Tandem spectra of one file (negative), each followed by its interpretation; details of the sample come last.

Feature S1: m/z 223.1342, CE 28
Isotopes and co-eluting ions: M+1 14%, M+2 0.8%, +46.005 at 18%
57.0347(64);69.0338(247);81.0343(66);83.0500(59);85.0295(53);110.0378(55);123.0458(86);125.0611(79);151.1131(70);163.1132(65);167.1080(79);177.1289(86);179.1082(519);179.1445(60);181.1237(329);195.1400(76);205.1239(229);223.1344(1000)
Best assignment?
The ion is C13H19O3-. (p = 1.00). RT 1 s.
Annotated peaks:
m/z 57.0347 C3H5O- (loss of C10H14O2)
m/z 69.0338 C4H5O- (loss of C9H14O2)
m/z 81.0343 C5H5O- (loss of C8H14O2)
m/z 83.0500 C5H7O- (loss of C8H12O2)
m/z 85.0295 C4H5O2- (loss of C9H14O)
m/z 110.0378 C6H6O2-•
m/z 123.0458 C7H7O2- (loss of C6H12O)
m/z 125.0611 C7H9O2- (loss of C6H10O)
m/z 151.1131 C10H15O- (loss of C3H4O2)
m/z 163.1132 C11H15O- (loss of C2H4O2)
m/z 167.1080 C10H15O2- (loss of C3H4O)
m/z 177.1289 C12H17O- (loss of CH2O2)
m/z 179.1082 C11H15O2- (loss of C2H4O)
m/z 179.1445 C12H19O- (loss of CO2)
m/z 181.1237 C11H17O2- (loss of C2H2O)
m/z 195.1400 C12H19O2- (loss of CO)
m/z 205.1239 C13H17O2- (loss of H2O)
m/z 223.1344 C13H19O3- (precursor)

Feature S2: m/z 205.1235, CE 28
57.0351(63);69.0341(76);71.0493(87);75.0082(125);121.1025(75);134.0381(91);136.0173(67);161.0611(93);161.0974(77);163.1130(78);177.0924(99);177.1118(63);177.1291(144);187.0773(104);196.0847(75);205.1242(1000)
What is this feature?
Likely formula C13H18O2 ([M-H]-, ion C13H17O2-). (p = 0.91). RT 7 s.
Annotated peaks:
m/z 57.0351 C3H5O- (loss of C10H12O)
m/z 69.0341 C4H5O- (loss of C9H12O)
m/z 121.1025 C9H13- (loss of C4H4O2)
m/z 134.0381 C8H6O2-•
m/z 161.0611 C10H9O2- (loss of C3H8)
m/z 161.0974 C11H13O- (loss of C2H4O)
m/z 163.1130 C11H15O- (loss of C2H2O)
m/z 177.0924 C11H13O2- (loss of C2H4)
m/z 177.1291 C12H17O- (loss of CO)
m/z 205.1242 C13H17O2- (precursor)

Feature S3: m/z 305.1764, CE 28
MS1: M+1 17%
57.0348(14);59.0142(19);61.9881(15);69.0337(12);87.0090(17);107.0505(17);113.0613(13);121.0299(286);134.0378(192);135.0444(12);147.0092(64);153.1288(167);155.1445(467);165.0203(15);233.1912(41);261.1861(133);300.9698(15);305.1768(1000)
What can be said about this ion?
[M-H]- of C18H26O4. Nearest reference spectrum Decyl hydrogen phthalate, CCCCCCCCCCOC(=O)c1ccccc1C(=O)O; the fit is partial, so an isomer is as likely. The spectrum does not place double bonds or branches. Compound class: Benzenoids > Benzene and substituted derivatives. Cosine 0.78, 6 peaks. RT 21 s.
Annotated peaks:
m/z 121.0299 C7H5O2- (loss of C11H20O2)
m/z 134.0378 C8H6O2-•
m/z 135.0444 C8H7O2- (loss of C10H18O2)
m/z 153.1288 C10H17O- (loss of C8H8O3)
m/z 155.1445 C10H19O- (loss of C8H6O3)
m/z 305.1768 C18H25O4- (precursor)

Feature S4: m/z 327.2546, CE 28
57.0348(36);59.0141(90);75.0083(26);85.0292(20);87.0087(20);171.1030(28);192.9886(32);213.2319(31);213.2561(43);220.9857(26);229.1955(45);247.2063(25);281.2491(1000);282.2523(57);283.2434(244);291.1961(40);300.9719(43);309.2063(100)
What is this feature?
The ion is C19H35O4-. Likely class: Fatty Acyls. (p = 1.00). RT 22 s.
Annotated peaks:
m/z 59.0141 C2H3O2-
m/z 281.2491 C18H33O2- (loss of CH2O2)

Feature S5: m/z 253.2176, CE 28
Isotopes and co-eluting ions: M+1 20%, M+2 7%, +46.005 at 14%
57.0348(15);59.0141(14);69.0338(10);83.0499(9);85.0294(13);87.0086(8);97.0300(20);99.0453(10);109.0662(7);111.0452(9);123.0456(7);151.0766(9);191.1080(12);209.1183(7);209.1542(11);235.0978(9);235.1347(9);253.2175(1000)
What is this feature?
Likely formula C16H30O2 ([M-H]-, ion C16H29O2-). (p = 0.91). RT 23 s.
Annotated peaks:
m/z 57.0348 C3H5O- (loss of C13H24O)
m/z 59.0141 C2H3O2- (loss of C14H26)
m/z 69.0338 C4H5O- (loss of C12H24O)
m/z 83.0499 C5H7O- (loss of C11H22O)
m/z 85.0294 C4H5O2- (loss of C12H24)
m/z 97.0300 C5H5O2- (loss of C11H24)
m/z 99.0453 C5H7O2- (loss of C11H22)
m/z 109.0662 C7H9O- (loss of C9H20O)
m/z 111.0452 C6H7O2- (loss of C10H22)
m/z 209.1542 C13H21O2- (loss of C3H8)
m/z 253.2175 C16H29O2- (precursor)

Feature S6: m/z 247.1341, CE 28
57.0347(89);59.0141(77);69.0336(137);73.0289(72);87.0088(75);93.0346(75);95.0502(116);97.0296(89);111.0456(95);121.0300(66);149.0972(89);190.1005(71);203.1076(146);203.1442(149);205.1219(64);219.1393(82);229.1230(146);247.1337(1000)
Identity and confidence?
The ion is C15H19O3-. (p = 0.98). RT 24 s.
Annotated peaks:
m/z 57.0347 C3H5O- (loss of C12H14O2)
m/z 59.0141 C2H3O2- (loss of C13H16O)
m/z 73.0289 C3H5O2- (loss of C12H14O)
m/z 87.0088 C3H3O3- (loss of C12H16)
m/z 93.0346 C6H5O- (loss of C9H14O2)
m/z 95.0502 C6H7O- (loss of C9H12O2)
m/z 97.0296 C5H5O2- (loss of C10H14O)
m/z 111.0456 C6H7O2- (loss of C9H12O)
m/z 121.0300 C7H5O2- (loss of C8H14O)
m/z 149.0972 C10H13O- (loss of C5H6O2)
m/z 190.1005 C12H14O2-•
m/z 203.1076 C13H15O2- (loss of C2H4O)
m/z 203.1442 C14H19O- (loss of CO2)
m/z 219.1393 C14H19O2- (loss of CO)
m/z 229.1230 C15H17O2- (loss of H2O)
m/z 247.1337 C15H19O3- (precursor)

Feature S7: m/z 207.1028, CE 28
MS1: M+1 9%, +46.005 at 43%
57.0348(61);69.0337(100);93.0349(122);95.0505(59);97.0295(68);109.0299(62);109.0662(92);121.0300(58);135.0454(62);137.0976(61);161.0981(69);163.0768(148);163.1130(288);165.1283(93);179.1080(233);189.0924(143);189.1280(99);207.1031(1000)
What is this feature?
The ion is C12H15O3-. (p = 1.00). RT 25 s.
Annotated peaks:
m/z 57.0348 C3H5O- (loss of C9H10O2)
m/z 93.0349 C6H5O- (loss of C6H10O2)
m/z 95.0505 C6H7O- (loss of C6H8O2)
m/z 97.0295 C5H5O2- (loss of C7H10O)
m/z 109.0299 C6H5O2- (loss of C6H10O)
m/z 109.0662 C7H9O- (loss of C5H6O2)
m/z 121.0300 C7H5O2- (loss of C5H10O)
m/z 135.0454 C8H7O2- (loss of C4H8O)
m/z 137.0976 C9H13O- (loss of C3H2O2)
m/z 161.0981 C11H13O- (loss of CH2O2)
m/z 163.0768 C10H11O2- (loss of C2H4O)
m/z 163.1130 C11H15O- (loss of CO2)
m/z 179.1080 C11H15O2- (loss of CO)
m/z 189.0924 C12H13O2- (loss of H2O)
m/z 207.1031 C12H15O3- (precursor)

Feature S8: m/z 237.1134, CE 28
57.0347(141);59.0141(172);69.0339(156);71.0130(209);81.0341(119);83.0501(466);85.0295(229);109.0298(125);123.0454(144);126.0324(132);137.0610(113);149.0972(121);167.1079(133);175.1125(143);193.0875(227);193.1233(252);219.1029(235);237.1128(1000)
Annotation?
The ion is C13H17O4-. (p = 0.99). RT 25 s.
Annotated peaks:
m/z 57.0347 C3H5O- (loss of C10H12O3)
m/z 59.0141 C2H3O2- (loss of C11H14O2)
m/z 69.0339 C4H5O- (loss of C9H12O3)
m/z 71.0130 C3H3O2- (loss of C10H14O2)
m/z 81.0341 C5H5O- (loss of C8H12O3)
m/z 83.0501 C5H7O- (loss of C8H10O3)
m/z 85.0295 C4H5O2- (loss of C9H12O2)
m/z 109.0298 C6H5O2- (loss of C7H12O2)
m/z 123.0454 C7H7O2- (loss of C6H10O2)
m/z 126.0324 C6H6O3-•
m/z 137.0610 C8H9O2- (loss of C5H8O2)
m/z 149.0972 C10H13O- (loss of C3H4O3)
m/z 167.1079 C10H15O2- (loss of C3H2O2)
m/z 175.1125 C12H15O- (loss of CH2O3)
m/z 193.0875 C11H13O3- (loss of C2H4O)
m/z 193.1233 C12H17O2- (loss of CO2)
m/z 219.1029 C13H15O3- (loss of H2O)
m/z 237.1128 C13H17O4- (precursor)

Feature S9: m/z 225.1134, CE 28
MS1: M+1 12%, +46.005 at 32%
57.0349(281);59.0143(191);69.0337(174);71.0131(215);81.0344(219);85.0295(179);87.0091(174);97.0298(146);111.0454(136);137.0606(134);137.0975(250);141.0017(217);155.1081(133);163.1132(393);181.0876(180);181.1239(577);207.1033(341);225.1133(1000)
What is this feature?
The ion is C12H17O4-. (p = 1.00). RT 26 s.
Annotated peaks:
m/z 57.0349 C3H5O- (loss of C9H12O3)
m/z 59.0143 C2H3O2- (loss of C10H14O2)
m/z 71.0131 C3H3O2- (loss of C9H14O2)
m/z 81.0344 C5H5O- (loss of C7H12O3)
m/z 85.0295 C4H5O2- (loss of C8H12O2)
m/z 87.0091 C3H3O3- (loss of C9H14O)
m/z 97.0298 C5H5O2- (loss of C7H12O2)
m/z 111.0454 C6H7O2- (loss of C6H10O2)
m/z 137.0606 C8H9O2- (loss of C4H8O2)
m/z 137.0975 C9H13O- (loss of C3H4O3)
m/z 155.1081 C9H15O2- (loss of C3H2O2)
m/z 163.1132 C11H15O- (loss of CH2O3)
m/z 181.0876 C10H13O3- (loss of C2H4O)
m/z 181.1239 C11H17O2- (loss of CO2)
m/z 207.1033 C12H15O3- (loss of H2O)
m/z 225.1133 C12H17O4- (precursor)

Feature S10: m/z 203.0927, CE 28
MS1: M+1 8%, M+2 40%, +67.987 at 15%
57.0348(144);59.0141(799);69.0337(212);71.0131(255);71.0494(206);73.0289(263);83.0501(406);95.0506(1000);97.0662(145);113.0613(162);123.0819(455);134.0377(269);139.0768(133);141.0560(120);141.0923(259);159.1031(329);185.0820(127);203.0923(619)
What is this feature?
The ion is C9H15O5-. (p = 0.99). RT 26 s.
Annotated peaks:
m/z 57.0348 C3H5O- (loss of C6H10O4)
m/z 59.0141 C2H3O2- (loss of C7H12O3)
m/z 71.0131 C3H3O2- (loss of C6H12O3)
m/z 71.0494 C4H7O- (loss of C5H8O4)
m/z 73.0289 C3H5O2- (loss of C6H10O3)
m/z 83.0501 C5H7O- (loss of C4H8O4)
m/z 95.0506 C6H7O- (loss of C3H8O4)
m/z 97.0662 C6H9O- (loss of C3H6O4)
m/z 113.0613 C6H9O2- (loss of C3H6O3)
m/z 123.0819 C8H11O- (loss of CH4O4)
m/z 134.0377 C8H6O2-•
m/z 139.0768 C8H11O2- (loss of CH2O2 + H2O)
m/z 141.0560 C7H9O3- (loss of C2H6O2)
m/z 141.0923 C8H13O2- (loss of CH2O3)
m/z 159.1031 C8H15O3- (loss of CO2)
m/z 185.0820 C9H13O4- (loss of H2O)
m/z 203.0923 C9H15O5- (precursor)

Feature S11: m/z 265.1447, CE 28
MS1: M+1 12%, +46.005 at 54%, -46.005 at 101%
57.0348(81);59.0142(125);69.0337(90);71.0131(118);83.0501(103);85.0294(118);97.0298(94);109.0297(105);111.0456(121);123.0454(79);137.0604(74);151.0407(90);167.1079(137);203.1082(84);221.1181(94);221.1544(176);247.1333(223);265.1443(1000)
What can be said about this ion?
The ion is C15H21O4-. (p = 1.00). RT 26 s.
Annotated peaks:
m/z 57.0348 C3H5O-
m/z 59.0142 C2H3O2-
m/z 69.0337 C4H5O- (loss of C11H16O3)
m/z 71.0131 C3H3O2- (loss of C12H18O2)
m/z 83.0501 C5H7O- (loss of C10H14O3)
m/z 85.0294 C4H5O2- (loss of C11H16O2)
m/z 97.0298 C5H5O2- (loss of C10H16O2)
m/z 109.0297 C6H5O2- (loss of C9H16O2)
m/z 111.0456 C6H7O2- (loss of C9H14O2)
m/z 123.0454 C7H7O2- (loss of C8H14O2)
m/z 137.0604 C8H9O2- (loss of C7H12O2)
m/z 151.0407 C8H7O3- (loss of C7H14O)
m/z 167.1079 C10H15O2- (loss of C5H6O2)
m/z 203.1082 C13H15O2- (loss of C2H6O2)
m/z 221.1181 C13H17O3- (loss of C2H4O)
m/z 221.1544 C14H21O2- (loss of CO2)
m/z 247.1333 C15H19O3- (loss of H2O)
m/z 265.1443 C15H21O4- (precursor)

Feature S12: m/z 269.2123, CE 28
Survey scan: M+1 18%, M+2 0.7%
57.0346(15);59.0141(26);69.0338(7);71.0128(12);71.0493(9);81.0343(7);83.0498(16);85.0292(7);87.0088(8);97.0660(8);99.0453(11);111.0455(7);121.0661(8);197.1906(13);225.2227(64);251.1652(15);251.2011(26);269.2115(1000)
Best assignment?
The ion is C16H29O3-. Likely class: Fatty Acyls. (p = 1.00). RT 27 s.
Annotated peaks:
m/z 57.0346 C3H5O-
m/z 59.0141 C2H3O2-
m/z 69.0338 C4H5O-
m/z 81.0343 C5H5O- (loss of C11H24O2)
m/z 83.0498 C5H7O- (loss of C11H22O2)
m/z 85.0292 C4H5O2- (loss of C12H24O)
m/z 87.0088 C3H3O3- (loss of C13H26)
m/z 97.0660 C6H9O- (loss of C10H20O2)
m/z 99.0453 C5H7O2- (loss of C11H22O)
m/z 111.0455 C6H7O2- (loss of C10H22O)
m/z 121.0661 C8H9O- (loss of C8H20O2)
m/z 197.1906 C13H25O- (loss of C3H4O2)
m/z 225.2227 C15H29O- (loss of CO2)
m/z 251.2011 C16H27O2- (loss of H2O)
m/z 269.2115 C16H29O3- (precursor)

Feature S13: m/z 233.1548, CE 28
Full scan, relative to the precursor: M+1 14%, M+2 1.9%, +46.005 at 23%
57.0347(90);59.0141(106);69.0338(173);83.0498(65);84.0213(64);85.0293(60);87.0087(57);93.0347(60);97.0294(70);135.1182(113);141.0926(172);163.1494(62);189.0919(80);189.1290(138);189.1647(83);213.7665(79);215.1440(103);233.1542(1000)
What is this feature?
The ion is C15H21O2-. (p = 0.99). RT 28 s.
Annotated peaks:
m/z 57.0347 C3H5O- (loss of C12H16O)
m/z 59.0141 C2H3O2- (loss of C13H18)
m/z 69.0338 C4H5O- (loss of C11H16O)
m/z 83.0498 C5H7O- (loss of C10H14O)
m/z 85.0293 C4H5O2- (loss of C11H16)
m/z 93.0347 C6H5O- (loss of C9H16O)
m/z 97.0294 C5H5O2- (loss of C10H16)
m/z 135.1182 C10H15- (loss of C5H6O2)
m/z 141.0926 C8H13O2- (loss of C7H8)
m/z 163.1494 C12H19- (loss of C3H2O2)
m/z 189.0919 C12H13O2- (loss of C3H8)
m/z 189.1290 C13H17O- (loss of C2H4O)
m/z 189.1647 C14H21- (loss of CO2)
m/z 215.1440 C15H19O- (loss of H2O)
m/z 233.1542 C15H21O2- (precursor)

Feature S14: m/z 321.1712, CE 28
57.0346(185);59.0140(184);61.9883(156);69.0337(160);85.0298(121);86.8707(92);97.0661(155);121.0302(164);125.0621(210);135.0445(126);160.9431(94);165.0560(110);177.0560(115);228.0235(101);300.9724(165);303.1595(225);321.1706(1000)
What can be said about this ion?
The ion is C18H25O5-. (p = 0.91). RT 28 s.
Annotated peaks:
m/z 57.0346 C3H5O-
m/z 59.0140 C2H3O2-
m/z 69.0337 C4H5O-
m/z 85.0298 C4H5O2-
m/z 97.0661 C6H9O-
m/z 121.0302 C7H5O2-
m/z 135.0445 C8H7O2- (loss of C10H18O3)
m/z 165.0560 C9H9O3- (loss of C9H16O2)
m/z 177.0560 C10H9O3- (loss of C8H16O2)
m/z 303.1595 C18H23O4- (loss of H2O)
m/z 321.1706 C18H25O5- (precursor)

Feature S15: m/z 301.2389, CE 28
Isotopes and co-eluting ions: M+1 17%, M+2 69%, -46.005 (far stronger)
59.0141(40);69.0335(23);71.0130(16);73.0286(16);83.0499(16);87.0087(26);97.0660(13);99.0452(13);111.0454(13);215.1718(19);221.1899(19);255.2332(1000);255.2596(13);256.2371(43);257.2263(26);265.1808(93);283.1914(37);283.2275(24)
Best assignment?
The ion is C17H33O4-. (p = 1.00). RT 29 s.
Annotated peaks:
m/z 255.2332 C16H31O2- (loss of CH2O2)

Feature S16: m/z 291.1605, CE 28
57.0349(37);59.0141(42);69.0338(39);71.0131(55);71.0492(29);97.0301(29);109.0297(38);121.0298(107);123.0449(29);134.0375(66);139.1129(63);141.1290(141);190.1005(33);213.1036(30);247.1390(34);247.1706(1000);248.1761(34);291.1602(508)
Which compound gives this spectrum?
The ion is C17H23O4-. Likely class: Benzene and substituted derivatives. (p = 0.99). RT 30 s.
Annotated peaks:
m/z 59.0141 C2H3O2-
m/z 71.0131 C3H3O2-
m/z 121.0298 C7H5O2- (loss of C10H18O2)
m/z 139.1129 C9H15O- (loss of C8H8O3)
m/z 141.1290 C9H17O- (loss of C8H6O3)
m/z 247.1706 C16H23O2- (loss of CO2)
m/z 291.1602 C17H23O4- (precursor)

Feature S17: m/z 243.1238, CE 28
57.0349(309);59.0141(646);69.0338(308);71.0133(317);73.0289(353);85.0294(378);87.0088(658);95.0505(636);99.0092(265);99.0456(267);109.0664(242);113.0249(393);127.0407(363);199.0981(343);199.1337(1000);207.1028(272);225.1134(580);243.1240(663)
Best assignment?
The ion is C12H19O5-. (p = 0.99). RT 31 s.
Annotated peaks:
m/z 57.0349 C3H5O- (loss of C9H14O4)
m/z 59.0141 C2H3O2- (loss of C10H16O3)
m/z 69.0338 C4H5O- (loss of C8H14O4)
m/z 71.0133 C3H3O2- (loss of C9H16O3)
m/z 73.0289 C3H5O2- (loss of C9H14O3)
m/z 85.0294 C4H5O2- (loss of C8H14O3)
m/z 87.0088 C3H3O3- (loss of C9H16O2)
m/z 95.0505 C6H7O- (loss of C6H12O4)
m/z 99.0092 C4H3O3- (loss of C8H16O2)
m/z 99.0456 C5H7O2- (loss of C7H12O3)
m/z 109.0664 C7H9O- (loss of C5H10O4)
m/z 113.0249 C5H5O3- (loss of C7H14O2)
m/z 127.0407 C6H7O3- (loss of C6H12O2)
m/z 199.0981 C10H15O4- (loss of C2H4O)
m/z 199.1337 C11H19O3- (loss of CO2)
m/z 207.1028 C12H15O3- (loss of 2 H2O)
m/z 225.1134 C12H17O4- (loss of H2O)
m/z 243.1240 C12H19O5- (precursor)

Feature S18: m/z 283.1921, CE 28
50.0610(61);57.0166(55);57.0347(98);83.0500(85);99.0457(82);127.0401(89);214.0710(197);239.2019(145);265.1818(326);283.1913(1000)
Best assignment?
The ion is C16H27O4-. (p = 0.93). RT 39 s.
Annotated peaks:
m/z 57.0347 C3H5O-
m/z 83.0500 C5H7O-
m/z 99.0457 C5H7O2- (loss of C11H20O2)
m/z 127.0401 C6H7O3- (loss of C10H20O)
m/z 239.2019 C15H27O2- (loss of CO2)
m/z 265.1818 C16H25O3- (loss of H2O)
m/z 283.1913 C16H27O4- (precursor)
Structure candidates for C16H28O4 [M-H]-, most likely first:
Koninginin A, CCCCCCC1OC23OC1CCC2C(O)CCC3O: 0.20
not listed: 0.80

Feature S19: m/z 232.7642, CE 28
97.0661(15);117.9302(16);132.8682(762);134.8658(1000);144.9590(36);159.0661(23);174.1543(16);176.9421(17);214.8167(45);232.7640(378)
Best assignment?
Unknown. RT 41 s.

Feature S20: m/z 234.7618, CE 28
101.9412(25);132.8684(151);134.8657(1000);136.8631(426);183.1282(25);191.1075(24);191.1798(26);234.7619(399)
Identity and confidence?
Unassigned. RT 43 s.

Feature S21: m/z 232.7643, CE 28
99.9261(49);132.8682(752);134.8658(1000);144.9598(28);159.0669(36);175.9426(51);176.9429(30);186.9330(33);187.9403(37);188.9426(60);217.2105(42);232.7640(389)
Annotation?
No confident match or formula. RT 49 s.

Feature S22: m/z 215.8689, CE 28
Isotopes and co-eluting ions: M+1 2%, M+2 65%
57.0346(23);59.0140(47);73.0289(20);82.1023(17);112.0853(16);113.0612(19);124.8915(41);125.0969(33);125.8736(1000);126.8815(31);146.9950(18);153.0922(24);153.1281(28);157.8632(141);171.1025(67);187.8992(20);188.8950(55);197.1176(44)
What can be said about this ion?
No annotation. RT 50 s.

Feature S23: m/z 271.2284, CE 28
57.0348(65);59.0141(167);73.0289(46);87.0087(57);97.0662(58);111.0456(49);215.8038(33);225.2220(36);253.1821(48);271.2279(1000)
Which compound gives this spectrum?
The ion is C16H31O3-. (p = 0.98). RT 52 s.
Annotated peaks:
m/z 57.0348 C3H5O-
m/z 59.0141 C2H3O2-
m/z 73.0289 C3H5O2- (loss of C13H26O)
m/z 87.0087 C3H3O3- (loss of C13H28)
m/z 97.0662 C6H9O- (loss of C10H22O2)
m/z 111.0456 C6H7O2- (loss of C10H24O)
m/z 225.2220 C15H29O- (loss of CH2O2)
m/z 271.2279 C16H31O3- (precursor)

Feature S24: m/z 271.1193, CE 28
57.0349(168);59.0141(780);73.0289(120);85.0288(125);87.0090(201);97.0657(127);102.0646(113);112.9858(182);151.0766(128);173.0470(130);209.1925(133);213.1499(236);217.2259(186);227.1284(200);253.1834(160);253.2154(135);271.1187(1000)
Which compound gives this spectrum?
The ion is C13H19O6-. (p = 0.98). RT 64 s.
Annotated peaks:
m/z 57.0349 C3H5O-
m/z 59.0141 C2H3O2-
m/z 73.0289 C3H5O2- (loss of C10H14O4)
m/z 85.0288 C4H5O2- (loss of C9H14O4)
m/z 87.0090 C3H3O3- (loss of C10H16O3)
m/z 97.0657 C6H9O- (loss of C7H10O5)
m/z 151.0766 C9H11O2- (loss of C4H8O4)
m/z 227.1284 C12H19O4- (loss of CO2)
m/z 271.1187 C13H19O6- (precursor)

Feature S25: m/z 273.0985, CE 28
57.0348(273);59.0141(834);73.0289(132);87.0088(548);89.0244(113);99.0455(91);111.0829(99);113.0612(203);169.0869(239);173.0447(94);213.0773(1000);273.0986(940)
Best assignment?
The ion is C12H17O7-. (p = 0.99). RT 71 s.
Annotated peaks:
m/z 57.0348 C3H5O-
m/z 59.0141 C2H3O2-
m/z 73.0289 C3H5O2-
m/z 87.0088 C3H3O3- (loss of C9H14O4)
m/z 89.0244 C3H5O3- (loss of C9H12O4)
m/z 99.0455 C5H7O2- (loss of C7H10O5)
m/z 113.0612 C6H9O2- (loss of C6H8O5)
m/z 169.0869 C9H13O3- (loss of C3H4O4)
m/z 213.0773 C10H13O5- (loss of C2H4O2)
m/z 273.0986 C12H17O7- (precursor)

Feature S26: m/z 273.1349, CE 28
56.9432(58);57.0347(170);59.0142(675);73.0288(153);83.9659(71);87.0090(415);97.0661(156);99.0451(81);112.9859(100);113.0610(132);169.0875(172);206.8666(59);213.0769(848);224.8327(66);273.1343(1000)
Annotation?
The ion is C13H21O6-. (p = 1.00). RT 73 s.
Annotated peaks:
m/z 57.0347 C3H5O-
m/z 59.0142 C2H3O2-
m/z 73.0288 C3H5O2-
m/z 87.0090 C3H3O3- (loss of C10H18O3)
m/z 97.0661 C6H9O- (loss of C7H12O5)
m/z 99.0451 C5H7O2- (loss of C8H14O4)
m/z 113.0610 C6H9O2- (loss of C7H12O4)
m/z 169.0875 C9H13O3- (loss of C4H8O3)
m/z 213.0769 C10H13O5- (loss of C3H8O)
m/z 273.1343 C13H21O6- (precursor)

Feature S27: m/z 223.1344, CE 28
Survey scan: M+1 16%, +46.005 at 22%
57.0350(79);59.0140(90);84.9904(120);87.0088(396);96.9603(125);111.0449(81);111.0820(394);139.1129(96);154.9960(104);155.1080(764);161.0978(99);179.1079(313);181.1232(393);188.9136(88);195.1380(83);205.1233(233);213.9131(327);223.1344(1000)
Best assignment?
The ion is C13H19O3-. (p = 0.99). RT 76 s.
Annotated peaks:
m/z 57.0350 C3H5O- (loss of C10H14O2)
m/z 59.0140 C2H3O2- (loss of C11H16O)
m/z 87.0088 C3H3O3- (loss of C10H16)
m/z 111.0449 C6H7O2- (loss of C7H12O)
m/z 111.0820 C7H11O- (loss of C6H8O2)
m/z 139.1129 C9H15O- (loss of C4H4O2)
m/z 155.1080 C9H15O2- (loss of C4H4O)
m/z 161.0978 C11H13O- (loss of C2H6O2)
m/z 179.1079 C11H15O2- (loss of C2H4O)
m/z 181.1232 C11H17O2- (loss of C2H2O)
m/z 205.1233 C13H17O2- (loss of H2O)
m/z 223.1344 C13H19O3- (precursor)

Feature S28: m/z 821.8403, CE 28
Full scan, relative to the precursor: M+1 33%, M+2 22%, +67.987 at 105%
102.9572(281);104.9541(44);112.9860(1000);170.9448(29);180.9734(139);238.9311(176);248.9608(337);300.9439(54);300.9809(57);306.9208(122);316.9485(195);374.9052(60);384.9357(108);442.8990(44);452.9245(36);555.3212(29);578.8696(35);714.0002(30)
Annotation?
Unknown. RT 79 s.

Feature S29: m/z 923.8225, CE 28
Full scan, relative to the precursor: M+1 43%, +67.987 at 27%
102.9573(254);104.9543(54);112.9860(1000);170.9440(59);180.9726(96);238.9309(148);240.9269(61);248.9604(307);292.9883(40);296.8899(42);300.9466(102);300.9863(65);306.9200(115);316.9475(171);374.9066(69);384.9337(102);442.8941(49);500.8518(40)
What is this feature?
Not annotated. RT 80 s.

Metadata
Organism or sample type: Mus musculus
Acquired on: Thermo Q Exactive HF hybrid Orbitrap
Medium: standard chow diet
Material: liver
Dataset: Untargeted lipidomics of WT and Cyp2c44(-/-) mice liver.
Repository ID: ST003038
